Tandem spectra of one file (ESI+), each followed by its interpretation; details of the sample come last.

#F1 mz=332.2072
major [>15%] | 81.070 [C6H9+] 95.086 [C7H11+] 102.055 [C4H8NO2+] 120.066 [C4H10NO3+] 137.133 [C10H17+] 155.143 [C10H19O+] 314.196 [C16H28NO5+ loss of H2O]
minor [<15%] | 79.054 83.086 [C6H11+] 84.045 93.070 [C7H9+] 100.039 107.049 107.086 [C8H11+] 109.101 114.055 121.101 130.050 149.060 [C9H9O2+] 149.133 [C11H17+] 160.061 [C6H10NO4+] 167.143 177.127 [C12H17O+] 250.180 [C15H24NO2+ loss of CH6O4] 268.191 [C15H26NO3+ loss of CH2O2 + H2O] 286.201 [C15H28NO4+ loss of CH2O2] 296.186 [C16H26NO4+ loss of 2 H2O] 332.207 [precursor]
Annotation?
Ion C16H30NO6+, likely [M+H]+ of C16H29NO6; structure open. It comes off at 221 s.

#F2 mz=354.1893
major [>15%] | 253.141 [C12H22NaO4+] 354.189 [precursor]
minor [<15%] | 96.042 140.887 142.048 [C4H9NNaO3+] 207.136 230.889 292.190 310.163 312.064 313.067 336.177
What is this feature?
Composition C16H29NNaO6+; not identified further. It comes off at 221 s.

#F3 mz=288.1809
major [>15%] | 76.040 [C2H6NO2+] 81.070 [C6H9+] 83.086 [C6H11+] 93.070 [C7H9+] 95.086 [C7H11+] 107.086 [C8H11+] 149.133 [C11H17+] 167.143 [C11H19O+] 177.128 [C12H17O+] 242.175 [C13H24NO3+ loss of CH2O2] 270.170 [C14H24NO4+ loss of H2O] 288.181 [precursor]
minor [<15%] | 79.054 [C6H7+] 85.065 [C5H9O+] 97.065 [C6H9O+] 97.101 [C7H13+] 107.049 [C7H7O+] 109.101 [C8H13+] 121.101 [C9H13+] 137.133 155.143 159.117 162.040 185.154 195.138 [C12H19O2+ loss of C2H7NO3] 206.154 224.165 [C13H22NO2+ loss of CH2O2 + H2O] 252.160
Annotation?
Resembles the [M+H]+ spectrum of 3-hydroxyundecanoyl glycine (CCCCCCCCC(O)CC(=O)NCC(=O)O, m/z 260.1856); the precursor differs by +CO. Ion C14H26NO5+, neutral C14H25NO5. The scaffold is a hypothesis. It comes off at 223 s.

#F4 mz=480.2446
major [>15%] | 83.049 [C5H7O+] 87.044 [C4H7O2+] 101.060 [C5H9O2+] 155.070 [C8H11O3+] 169.086 [C9H13O3+] 173.081 [C8H13O4+] 187.097 [C9H15O4+] 259.118 [C12H19O6+] 273.135
minor [<15%] | 76.888 105.055 [C4H9O3+] 191.092 [C8H15O5+] 205.107 [C9H17O5+] 241.107 [C12H17O5+] 255.123 [C13H19O5+] 277.129 [C12H21O7+] 291.144 [C13H23O7+] 359.170 [C17H27O8+] 377.178
Identity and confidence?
Ion C21H38NO11+, likely [M+NH4]+ of C21H34O11; structure open. It comes off at 225 s.

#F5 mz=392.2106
major [>15%] | 95.086 [C7H11+] 149.024 [C8H5O3+] 166.053 [C5H12NO3S+] 282.207 [C16H28NO3+] 328.212 [C17H30NO5+ loss of CH4OS]
minor [<15%] | 75.027 [C3H7S+] 78.025 81.070 [C6H9+] 83.086 90.977 102.055 [C4H8NO2+] 109.101 [C8H13+] 114.055 131.016 148.043 [C5H10NO2S+] 150.027 151.149 [C11H19+] 160.061 [C6H10NO4+] 163.149 168.038 169.159 208.172 292.191 310.200 374.200 392.211 [precursor]
Identity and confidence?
Ion C18H34NO6S+, likely [M+H]+ of C18H33NO6S; structure open. It comes off at 225 s.

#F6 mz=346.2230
major [>15%] | 81.070 [C6H9+] 95.086 [C7H11+] 116.071 [C5H10NO2+] 137.133 [C10H17+] 155.143 [C10H19O+] 282.206 [C16H28NO3+ loss of CH2O2 + H2O] 310.202 [C17H28NO4+ loss of 2 H2O] 328.212 [C17H30NO5+ loss of H2O]
minor [<15%] | 76.040 [C2H6NO2+] 79.055 80.948 83.086 [C6H11+] 88.076 [C4H10NO+] 93.070 [C7H9+] 107.086 114.055 121.101 128.071 [C6H10NO2+] 134.081 149.132 [C11H17+] 156.066 [C7H10NO3+] 167.143 [C11H19O+] 174.076 177.128 242.175 [C13H24NO3+] 270.171 [C14H24NO4+ loss of C3H8O2] 288.181 [C14H26NO5+ loss of C3H6O] 292.191
Identity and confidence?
Ion C17H32NO6+, likely [M+H]+ of C17H31NO6; structure open. It comes off at 226 s.

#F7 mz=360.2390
major [>15%] | 84.081 [C5H10N+] 85.065 [C5H9O+] 130.086 [C6H12NO2+] 149.133 [C11H17+] 163.076 [C10H11O2+] 230.176 [C12H24NO3+] 296.223 [C17H30NO3+ loss of CH2O2 + H2O] 342.228 [C18H32NO5+ loss of H2O]
minor [<15%] | 81.070 [C6H9+] 83.086 93.070 [C7H9+] 95.086 [C7H11+] 102.091 [C5H12NO+] 105.034 [C7H5O+] 107.085 [C8H11+] 113.060 [C6H9O2+] 114.013 132.102 [C6H14NO2+] 137.132 [C10H17+] 148.097 [C6H14NO3+] 167.144 177.127 [C12H17O+] 185.154 [C11H21O2+] 194.155 195.138 [C12H19O2+] 212.164 [C12H22NO2+] 278.211 [C17H28NO2+ loss of CH6O4] 324.218 [C18H30NO4+ loss of 2 H2O]
What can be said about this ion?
Ion C18H34NO6+, likely [M+H]+ of C18H33NO6; structure open. It comes off at 227 s.

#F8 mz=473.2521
major [>15%] | 201.074 [C7H14NaO5+] 313.178 [C18H26NaO3+] 473.252 [precursor]
minor [<15%] | 84.078 94.039 97.002 122.007 199.058 [C7H12NaO5+] 295.167 [C18H24NaO2+] 297.184 [C18H26NaO2+] 398.156 405.858
What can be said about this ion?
Ion C25H38NaO7+, likely [M+Na]+ of C25H38O7; structure open. It comes off at 229 s.

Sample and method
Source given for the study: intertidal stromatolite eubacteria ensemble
Acquired on: Q Exactive
Preparation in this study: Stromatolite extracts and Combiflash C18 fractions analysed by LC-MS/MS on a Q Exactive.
Material: stromatolite
Flag: 7
Setting: intertidal pool
Study: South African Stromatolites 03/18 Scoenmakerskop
